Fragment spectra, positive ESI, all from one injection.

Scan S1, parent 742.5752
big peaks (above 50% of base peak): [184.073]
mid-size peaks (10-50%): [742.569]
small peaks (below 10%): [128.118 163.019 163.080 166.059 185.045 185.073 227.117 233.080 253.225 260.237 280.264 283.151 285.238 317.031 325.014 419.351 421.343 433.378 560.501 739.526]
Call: ether phosphatidylcholine; PC O-34:3; C42H80NO7P; [M+H]+. Retention 8.2 min.
Fragment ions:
  742.569 = C42H81NO7P+ precursor
  184.073 = C5H15NO4P+

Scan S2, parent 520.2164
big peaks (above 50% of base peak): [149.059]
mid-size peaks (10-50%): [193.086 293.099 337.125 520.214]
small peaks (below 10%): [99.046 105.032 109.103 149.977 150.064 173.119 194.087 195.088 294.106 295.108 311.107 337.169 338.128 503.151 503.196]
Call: C26H34NO10+; most likely C26H30O10 as [M+NH4]+. No structure assigned. Class: Benzene and substituted derivatives. Retention 5.6 min.
Fragment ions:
  520.214 = C26H34NO10+ precursor
  503.196 = C26H31O10+ (NH3 lost)
  337.125 = C17H21O7+
  293.099 = C15H17O6+
  193.086 = C11H13O3+
  149.059 = C9H9O2+
  105.032 = C7H5O+
Chance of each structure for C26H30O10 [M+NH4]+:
  O=C(CCC(=O)OCCOCCOC(=O)c1ccccc1)OCCOCCOC(=O)c1ccccc1 (in silico) (0.23)
  something else (0.77)

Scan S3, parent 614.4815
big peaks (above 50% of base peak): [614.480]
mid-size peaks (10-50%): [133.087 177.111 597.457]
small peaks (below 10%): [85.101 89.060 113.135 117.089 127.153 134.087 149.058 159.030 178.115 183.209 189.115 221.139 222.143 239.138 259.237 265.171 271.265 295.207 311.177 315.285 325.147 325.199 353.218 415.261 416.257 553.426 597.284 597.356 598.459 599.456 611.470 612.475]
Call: The ion is C31H68NO10+. Class: Organooxygen compounds. Retention 6.8 min.
Fragment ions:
  614.480 = C31H68NO10+ precursor
  597.457 = C31H65O10+ (NH3 lost)
  553.426 = C29H61O9+ (C2H7NO lost)
  325.147 = C13H25O9+
  295.207 = C21H27O+
  271.265 = C17H35O2+
  221.139 = C10H21O5+
  183.209 = C13H27+
  177.111 = C8H17O4+
  159.030 = C6H7O5+
  149.058 = C9H9O2+
  133.087 = C6H13O3+
  89.060 = C4H9O2+
  85.101 = C6H13+

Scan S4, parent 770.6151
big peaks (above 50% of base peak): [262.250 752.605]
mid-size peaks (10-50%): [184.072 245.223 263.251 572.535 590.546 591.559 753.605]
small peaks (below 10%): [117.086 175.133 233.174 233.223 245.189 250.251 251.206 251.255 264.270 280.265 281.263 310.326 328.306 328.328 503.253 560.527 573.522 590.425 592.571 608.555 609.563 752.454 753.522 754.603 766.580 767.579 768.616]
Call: C44H84NO9+; most likely C44H83NO9 as [M+H]+. No structure assigned. Class: Sphingolipids. Retention 9.5 min.
Fragment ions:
  752.605 = C44H82NO8+ (H2O lost)
  592.571 = C38H74NO3+
  590.546 = C38H72NO3+
  573.522 = C38H69O3+
  572.535 = C38H70NO2+
  560.527 = C33H70NO5+
  280.265 = C18H34NO+
  264.270 = C18H34N+
  262.250 = C18H32N+
  250.251 = C17H32N+
  175.133 = C9H19O3+

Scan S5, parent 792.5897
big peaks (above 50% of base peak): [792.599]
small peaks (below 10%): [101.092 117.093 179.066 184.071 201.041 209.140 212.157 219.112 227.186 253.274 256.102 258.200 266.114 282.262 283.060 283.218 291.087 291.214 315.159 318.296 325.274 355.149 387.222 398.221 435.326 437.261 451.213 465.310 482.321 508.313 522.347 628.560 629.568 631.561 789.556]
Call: ether phosphatidylcholine; PC O-38:6; C46H82NO7P; [M+H]+. Only the total of carbons and double bonds is known. Retention 9.5 min.
Fragment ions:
  792.599 = C46H83NO7P+ precursor
  482.321 = C23H49NO7P+
  465.310 = C27H46O4P+
  325.274 = C20H37O3+
  266.114 = C10H21NO5P+
  184.071 = C5H15NO4P+

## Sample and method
Organism: Homo sapiens
Instrument: maXis
Method: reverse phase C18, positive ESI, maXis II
Extract: 80% methanol
Material: skin swab
Clinical group: deceased
Treatment: decomposition of donor body outdoors
Project: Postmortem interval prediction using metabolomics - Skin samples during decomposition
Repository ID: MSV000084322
